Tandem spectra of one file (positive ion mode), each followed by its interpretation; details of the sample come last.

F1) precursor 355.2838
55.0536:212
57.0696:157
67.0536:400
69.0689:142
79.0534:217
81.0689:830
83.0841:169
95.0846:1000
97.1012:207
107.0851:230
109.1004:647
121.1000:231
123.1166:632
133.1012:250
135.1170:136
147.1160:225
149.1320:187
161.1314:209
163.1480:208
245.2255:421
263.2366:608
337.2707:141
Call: Tentative: MG 18:2 (C21H38O4, [M+H]+). The chain is known only by its carbons and double bonds. Belongs to monoacylglycerol. RT 2.7 min.
Annotated peaks: 337.2707 C21H37O3+ | 263.2366 C18H31O+ | 245.2255 C18H29+ | 163.1480 C12H19+ | 161.1314 C12H17+ | 149.1320 C11H17+ | 147.1160 C11H15+ | 135.1170 C10H15+ | 133.1012 C10H13+ | 123.1166 C9H15+ | 121.1000 C9H13+ | 109.1004 C8H13+ | 107.0851 C8H11+ | 97.1012 C7H13+ | 95.0846 C7H11+ | 81.0689 C6H9+ | 79.0534 C6H7+

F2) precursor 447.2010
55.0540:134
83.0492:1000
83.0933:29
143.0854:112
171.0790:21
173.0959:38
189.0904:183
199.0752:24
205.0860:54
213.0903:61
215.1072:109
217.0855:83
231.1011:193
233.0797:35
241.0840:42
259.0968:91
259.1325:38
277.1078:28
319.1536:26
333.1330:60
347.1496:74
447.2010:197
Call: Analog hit: Tifruticin, desoxy-3-dehydro-15-hydroxy | C=C1C(=O)OC2C=C(CO)C(=O)C=CC(C)(O)CC(OC(=O)C(C)=CC)C12 | [M+H]+ | delta +70.0419 | +C4H6O. (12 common, 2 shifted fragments) That gives C24H30O8 ([M+H]+). The scaffold is a hypothesis. RT 3.1 min.
Annotated peaks: 447.2010 precursor | 347.1496 C19H23O6+ | 259.1325 C16H19O3+ | 259.0968 C15H15O4+ | 241.0840 C15H13O3+ | 231.1011 C14H15O3+ | 217.0855 C13H13O3+ | 213.0903 C14H13O2+ | 205.0860 C12H13O3+ | 199.0752 C13H11O2+ | 189.0904 C12H13O2+ | 171.0790 C12H11O+ | 143.0854 C11H11+ | 83.0492 C5H7O+ | 55.0540 C4H7+

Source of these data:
Species: Thapsia garganica
Preparation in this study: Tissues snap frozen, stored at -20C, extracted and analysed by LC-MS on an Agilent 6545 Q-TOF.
Title: Thapsia Chemical Defense
Keywords: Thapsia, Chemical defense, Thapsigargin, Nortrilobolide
